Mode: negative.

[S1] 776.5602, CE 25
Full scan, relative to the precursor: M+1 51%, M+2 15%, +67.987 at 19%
78.9568(2) | 140.0108(2) | 229.1957(2) | 239.2380(1) | 283.2430(14) = C21H31-
313.2903(2) | 327.2330(26) = C22H31O2- | 331.2652(2) | 357.2801(100) = C24H37O2- | 418.2728(5) = C21H41NO5P-
436.2845(11) = C21H43NO6P- | 448.3185(3) | 466.3310(9) = C23H49NO6P- | 776.5590(26) = C45H79NO7P- precursor
ID: C45H79NO7P-; most likely C45H80NO7P as [M-H]-. No structure assigned. Likely class: Glycerophospholipids. tR 613 s.

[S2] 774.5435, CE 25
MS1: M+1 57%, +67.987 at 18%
78.9571(6) | 196.0375(5) = C5H11NO5P- | 229.1968(6) = C17H25- | 283.2426(37) = C21H31- | 327.2335(100) = C22H31O2-
405.2788(35) = C28H37O2- | 406.7433(5) | 423.2910(8) = C28H39O3- | 446.3029(8) = C23H45NO5P- | 464.3144(29) = C23H47NO6P-
566.5446(7) | 687.5317(14) | 728.6021(7) | 774.5471(22) = C45H77NO7P- precursor
ID: C45H77NO7P-; most likely C45H78NO7P as [M-H]-. No structure assigned. tR 613 s.

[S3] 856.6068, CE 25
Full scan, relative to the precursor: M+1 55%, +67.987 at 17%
86.1205(5) | 112.9843(40) | 115.0285(5) | 279.2330(10) = C18H31O2- | 281.2490(12) = C18H33O2-
283.2647(41) = C18H35O2- | 305.2487(100) = C20H33O2- | 307.2643(13) = C20H35O2- | 339.7830(6) | 508.3407(12) = C25H51NO7P-
567.8716(6) | 796.5814(36) | 806.6216(7)
ID: phosphatidylcholine; PC 18:0_20:3; C46H86NO8P; [M+HCOO]-. tR 613 s.

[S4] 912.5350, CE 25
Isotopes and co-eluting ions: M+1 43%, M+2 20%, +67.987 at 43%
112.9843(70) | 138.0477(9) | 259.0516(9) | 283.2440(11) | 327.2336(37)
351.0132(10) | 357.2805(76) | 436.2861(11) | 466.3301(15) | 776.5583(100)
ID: Unknown. tR 614 s.

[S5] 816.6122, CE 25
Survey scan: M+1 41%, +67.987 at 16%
88.9179(2) | 96.9584(6) | 96.9679(4) | 281.2485(100) = C18H33O2- | 423.8994(3)
474.3349(3) | 492.3470(5) = C25H51NO6P- | 508.0944(3) | 756.5908(39) = C43H83NO7P-
ID: C45H87NO9P-; most likely C44H86NO7P as [M+HCOO]-. No structure assigned. Likely class: Glycerophospholipids. tR 614 s.

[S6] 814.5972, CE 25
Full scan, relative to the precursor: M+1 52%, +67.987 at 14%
84.0838(6) | 104.0250(6) | 213.7709(6) | 281.2486(100) = C18H33O2- | 305.2478(9) = C20H33O2-
307.2632(11) | 490.3290(12) = C25H49NO6P- | 725.7271(7) | 754.5750(47) = C43H81NO7P-
ID: C45H85NO9P-; most likely C44H84NO7P as [M+HCOO]-. No structure assigned. tR 614 s.

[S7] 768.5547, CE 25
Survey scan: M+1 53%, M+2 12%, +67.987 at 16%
105.1080(5) | 140.0108(8) = C2H7NO4P- | 255.2328(10) = C16H31O2- | 279.2340(14) | 281.2486(78) = C18H33O2-
283.2643(34) = C18H35O2- | 305.2490(100) = C20H33O2- | 307.2646(59) = C20H35O2- | 479.3012(5) | 661.3380(6)
700.5250(14) | 768.5551(31) = C43H79NO8P- precursor
ID: Lipid: PE 38:3 (C43H80NO8P, [M-H]-). tR 615 s.

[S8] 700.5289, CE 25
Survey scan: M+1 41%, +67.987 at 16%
140.0113(2) | 194.8149(2) | 255.2328(41) = C16H31O2- | 281.2487(100) = C18H33O2- | 313.9057(2)
418.2722(3) | 436.2834(8) = C21H43NO6P- | 462.3000(5) = C23H45NO6P- | 522.3392(2) | 605.4974(2)
608.0599(2) | 654.4830(2) | 656.5385(2) | 700.5292(21) = C39H75NO7P- precursor
ID: Composition C39H75NO7P-; not identified further. tR 615 s.

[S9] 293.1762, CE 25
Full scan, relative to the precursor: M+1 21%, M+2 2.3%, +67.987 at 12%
193.1594(7) = C13H21O- | 220.1466(23) = C14H20O2-• | 221.1543(78) = C14H21O2- | 236.0812(5) | 236.1052(100) = C13H16O4-•
249.1873(3) | 293.1762(21) = C17H25O4- precursor
ID: Composition C17H25O4-; not identified further. tR 618 s.

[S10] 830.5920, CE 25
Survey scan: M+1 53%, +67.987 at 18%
112.9838(4) | 168.0432(5) = C4H11NO4P- | 256.0952(3) | 279.2341(18) | 281.2487(100) = C18H33O2-
283.2641(8) = C18H35O2- | 303.2331(6) = C20H31O2- | 307.2652(3) | 383.9943(3) | 402.1844(3)
506.3272(4) | 520.2362(4) | 646.4788(3) | 770.5677(29)
ID: [M+HCOO]- of PC 18:1_18:1, C44H84NO8P (rule-based lipid annotation). tR 618 s.

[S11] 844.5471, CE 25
112.9845(8) | 255.2334(9) = C16H31O2- | 267.2326(13) = C17H31O2- | 269.2497(7) | 281.2487(100) = C18H33O2-
283.2430(20) = C21H31- | 293.2496(9) | 295.2638(41) = C19H35O2- | 327.2328(53) = C22H31O2- | 357.2816(32)
466.3309(8) | 595.1879(7) | 776.5591(47) | 784.5871(53)
ID: Lipid PE O-40:6 (C45H80NO7P, [M-H+HCOONa]-); chains and positions are not fixed. This ion alone may not settle the call. tR 618 s.

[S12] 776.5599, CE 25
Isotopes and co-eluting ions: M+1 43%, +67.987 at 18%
78.9571(4) | 140.0106(4) | 229.1956(10) = C17H25- | 255.2327(6) = C16H31O2- | 281.2483(4)
283.2434(40) = C21H31- | 327.2330(100) = C22H31O2- | 328.2354(4) | 329.2483(14) = C22H33O2- | 357.2802(92) = C24H37O2-
436.2816(7) | 448.3202(11) = C23H47NO5P- | 466.3314(30) | 776.5595(59) = C45H79NO7P- precursor
ID: Composition C45H79NO7P-; not identified further. Likely class: Glycerophospholipids. tR 619 s.

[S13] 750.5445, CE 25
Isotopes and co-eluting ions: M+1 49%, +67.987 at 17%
78.9568(1) | 140.0106(3) | 196.0370(1) | 205.1953(1) | 259.2428(7) = C19H31-
303.2330(100) = C20H31O2- | 305.2479(1) | 446.3051(5) = C23H45NO5P- | 464.3148(14) = C23H47NO6P- | 750.5444(16) = C43H77NO7P- precursor
ID: Composition C43H77NO7P-; not identified further. Likely class: Glycerophospholipids. tR 620 s.

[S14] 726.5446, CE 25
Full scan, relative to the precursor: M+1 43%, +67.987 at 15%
277.2188(3) | 281.2162(2) | 281.2485(100) = C18H33O2- | 281.2800(4) | 298.8214(2)
305.2480(13) = C20H33O2- | 312.1010(2) | 351.9256(2) | 444.2885(2) | 462.3008(8)
620.1284(2) | 693.7792(2) | 726.5413(18) = C41H77NO7P- precursor
ID: Lipid PE O-36:3 (C41H78NO7P, [M-H]-); chains and positions are not fixed. tR 620 s.

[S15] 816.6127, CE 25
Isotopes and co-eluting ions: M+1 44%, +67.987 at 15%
84.0669(2) | 154.9497(1) | 255.2082(1) | 281.2486(100) = C18H33O2- | 307.2653(1)
403.2607(1) | 474.3325(2) | 492.3472(7) = C25H51NO6P- | 615.1278(1) | 756.5909(42) = C43H83NO7P-
ID: C45H87NO9P-; most likely C44H86NO7P as [M+HCOO]-. No structure assigned. Likely class: Glycerophospholipids. tR 621 s.

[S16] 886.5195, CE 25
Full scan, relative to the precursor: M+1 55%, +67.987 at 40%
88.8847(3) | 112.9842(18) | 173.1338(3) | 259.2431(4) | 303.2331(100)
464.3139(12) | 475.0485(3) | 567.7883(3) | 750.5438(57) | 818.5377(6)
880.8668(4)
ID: Not annotated. tR 621 s.

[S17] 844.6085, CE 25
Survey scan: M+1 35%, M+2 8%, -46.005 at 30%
99.0558(8) | 112.9844(8) | 279.2305(13) | 281.2486(95) = C18H33O2- | 293.2493(22) = C19H33O2-
295.2631(43) | 311.7537(10) | 327.2325(20) = C22H31O2- | 329.2489(100) = C22H33O2- | 357.2808(24) = C24H37O2-
464.3094(10) | 667.1261(10) | 776.5601(46) = C45H79NO7P- | 784.5874(32) = C44H83NO8P-
ID: Lipid: PC 18:1_19:1 (C45H86NO8P, [M+HCOO]-). tR 622 s.

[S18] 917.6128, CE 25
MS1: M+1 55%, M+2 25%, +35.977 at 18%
102.9552(17) | 159.8004(11) | 186.0888(12) | 241.0122(24) = C6H10O8P- | 281.2503(23)
335.2956(17) = C22H39O2- | 337.3107(16) = C22H41O2- | 417.2433(16) = C28H33O3- | 579.2952(17) = C27H48O11P- | 917.6141(100) = C49H90O13P- precursor
ID: Composition C49H90O13P-; not identified further. Likely class: Glycerophospholipids. tR 622 s.

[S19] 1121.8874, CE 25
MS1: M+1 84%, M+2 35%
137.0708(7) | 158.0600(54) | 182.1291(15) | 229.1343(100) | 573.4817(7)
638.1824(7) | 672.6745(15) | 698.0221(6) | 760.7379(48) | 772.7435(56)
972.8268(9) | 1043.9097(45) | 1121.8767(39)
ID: Unassigned. tR 623 s.

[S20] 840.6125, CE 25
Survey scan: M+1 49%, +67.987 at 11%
122.8697(5) | 259.2427(9) = C19H31- | 268.1616(5) | 303.2328(100) = C20H31O2- | 303.2676(5)
476.3505(8) = C25H51NO5P- | 494.3577(12) | 603.7063(5) | 690.9433(5) | 780.5880(39)
ID: C47H87NO9P-; most likely C46H86NO7P as [M+HCOO]-. No structure assigned. tR 623 s.

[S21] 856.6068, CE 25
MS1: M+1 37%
112.9847(12) | 219.2397(10) | 281.2484(12) = C18H33O2- | 283.2635(31) = C18H35O2- | 305.2487(100) = C20H33O2-
327.4062(9) | 580.7294(31) | 589.5537(9) | 796.5856(35) = C45H83NO8P-
ID: Fragments are those of a phosphatidylcholine. Mass fits PC 18:0_20:3, C46H86NO8P, as [M+HCOO]-. tR 624 s.

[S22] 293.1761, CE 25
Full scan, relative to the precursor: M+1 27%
99.9044(2) | 193.1592(5) = C13H21O- | 220.1464(21) = C14H20O2-• | 221.1543(80) = C14H21O2- | 236.0812(4)
236.1053(100) = C13H16O4-• | 249.1860(3) | 267.9818(2) | 293.1765(20) = C17H25O4- precursor
ID: Composition C17H25O4-; not identified further. tR 626 s.

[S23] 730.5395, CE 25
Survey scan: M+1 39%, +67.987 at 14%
140.0112(5) = C2H7NO4P- | 196.0386(3) | 253.2185(3) | 255.2328(7) = C16H31O2- | 267.2330(65) = C17H31O2-
269.2488(20) = C17H33O2- | 281.2250(2) | 281.2487(100) = C18H33O2- | 281.2802(4) | 283.2639(21) = C18H35O2-
295.2643(4) | 480.3102(4) | 587.5162(2) | 730.5477(23) = C40H77NO8P- precursor
ID: [M-H]- of PE 35:1, C40H78NO8P (rule-based lipid annotation). tR 626 s.

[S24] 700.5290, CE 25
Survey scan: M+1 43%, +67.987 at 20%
140.0109(2) | 196.0372(1) | 253.2172(9) = C16H29O2- | 255.2330(6) = C16H31O2- | 281.2487(100) = C18H33O2-
418.2728(3) | 436.2836(8) = C21H43NO6P- | 700.5291(20) = C39H75NO7P- precursor
ID: Composition C39H75NO7P-; not identified further. Likely class: Glycerophospholipids. tR 629 s.

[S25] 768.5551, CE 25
140.0106(3) | 253.2176(10) = C16H29O2- | 255.2336(5) = C16H31O2- | 280.0096(3) | 281.2487(100) = C18H33O2-
283.2639(17) = C18H35O2- | 285.7809(3) | 305.2489(40) = C20H33O2- | 310.3481(2) | 334.8413(2)
436.2851(8) | 700.5314(42) | 768.5488(4) = C43H79NO8P- precursor
ID: C43H79NO8P-; most likely C43H80NO8P as [M-H]-. No structure assigned. Likely class: Glycerophospholipids. tR 631 s.

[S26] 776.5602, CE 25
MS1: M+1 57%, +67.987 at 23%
140.0110(2) | 253.2177(3) | 255.2335(6) = C16H31O2- | 259.7800(2) | 285.2591(6) = C21H33-
303.2337(2) | 327.2337(2) | 329.2080(2) | 329.2487(100) = C22H33O2- | 357.2794(5) = C24H37O2-
446.3044(4) = C23H45NO5P- | 464.3151(15) = C23H47NO6P- | 716.5549(3) | 776.5612(23) = C45H79NO7P- precursor
ID: C45H79NO7P-; most likely C45H80NO7P as [M-H]-. No structure assigned. Likely class: Glycerophospholipids. tR 632 s.

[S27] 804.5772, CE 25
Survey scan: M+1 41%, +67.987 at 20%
168.0425(11) = C4H11NO4P- | 230.1114(4) | 253.2170(6) = C16H29O2- | 255.2332(47) = C16H31O2- | 281.2486(100) = C18H33O2-
307.9253(4) | 357.2807(6) = C24H37O2- | 744.5833(39)
ID: Lipid PC 34:1 (C42H82NO8P, [M+HCOO]-); chains and positions are not fixed. tR 633 s.

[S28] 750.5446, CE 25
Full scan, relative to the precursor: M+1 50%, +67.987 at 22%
140.0111(3) | 168.0954(1) | 258.8058(2) | 259.2433(6) = C19H31- | 303.2331(100) = C20H31O2-
446.3050(3) | 464.3148(13) = C23H47NO6P- | 513.9283(2) | 750.5446(18) = C43H77NO7P- precursor
ID: Lipid PE O-38:5 (C43H78NO7P, [M-H]-); chains and positions are not fixed. tR 634 s.

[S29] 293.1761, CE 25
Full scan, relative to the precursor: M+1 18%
145.0280(2) | 153.9007(2) | 174.9338(2) | 193.1593(10) = C13H21O- | 220.1466(17) = C14H20O2-•
221.1546(66) = C14H21O2- | 236.1052(100) = C13H16O4-• | 249.1860(3) | 293.1759(24) = C17H25O4- precursor
ID: Composition C17H25O4-; not identified further. tR 635 s.

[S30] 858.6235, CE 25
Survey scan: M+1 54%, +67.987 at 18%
96.9587(3) | 96.9679(3) | 112.9844(19) | 168.0427(3) | 281.2487(100) = C18H33O2-
309.2802(61) = C20H37O2- | 412.4020(2) | 506.3278(2) | 534.3590(4) | 778.9951(2)
798.6011(41) = C45H85NO8P-
ID: phosphatidylcholine; PC 18:1_20:1; C46H88NO8P; [M+HCOO]-. tR 635 s.

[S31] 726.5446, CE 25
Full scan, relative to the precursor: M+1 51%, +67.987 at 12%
140.0107(2) | 279.2331(100) = C18H31O2- | 281.2487(48) = C18H33O2- | 289.2652(1) | 307.2645(10) = C20H35O2-
436.2828(2) | 444.2896(2) | 446.3058(3) | 462.2986(4) = C23H45NO6P- | 464.3162(8)
726.5450(24) = C41H77NO7P- precursor
ID: Composition C41H77NO7P-; not identified further. Likely class: Glycerophospholipids. tR 636 s.

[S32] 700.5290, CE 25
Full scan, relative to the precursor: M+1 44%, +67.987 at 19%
140.0109(2) | 220.9668(1) | 253.2177(14) = C16H29O2- | 255.2339(6) | 281.2244(2)
281.2487(100) = C18H33O2- | 353.7412(1) | 418.2730(3) | 426.7107(1) | 436.2823(8) = C21H43NO6P-
493.0463(1) | 580.0920(1) | 609.5908(1) | 700.5295(19) = C39H75NO7P- precursor
ID: C39H75NO7P-; most likely C39H76NO7P as [M-H]-. No structure assigned. Likely class: Glycerophospholipids. tR 636 s.

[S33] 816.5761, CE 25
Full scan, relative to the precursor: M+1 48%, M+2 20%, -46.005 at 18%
78.9576(22) | 152.9948(40) | 279.2326(73) = C18H31O2- | 281.2488(100) = C18H33O2- | 283.2644(18) = C18H35O2-
307.2641(18) = C20H35O2- | 311.2961(58) = C20H39O2- | 419.2560(15) = C21H40O6P- | 437.2655(9) | 447.2895(40) = C30H39O3-
465.2980(14) = C23H46O7P- | 729.5436(58) = C41H78O8P- | 756.5926(64) | 816.5769(18) = C44H83NO10P- precursor
ID: [M-H]- of PS 18:1_20:0, C44H84NO10P (rule-based lipid annotation). tR 639 s.

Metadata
Source: Homo sapiens
Instrument: Thermo Q Exactive Orbitrap
Run details: a blank or control run
Genotype: control shRNA (shNC)
Extract: methanol-chloroform lipid extraction
Method: negative ion mode
Strain: RCC4
Material: renal cancer cells
Medium: DMEM with 10% fetal bovine serum
Title: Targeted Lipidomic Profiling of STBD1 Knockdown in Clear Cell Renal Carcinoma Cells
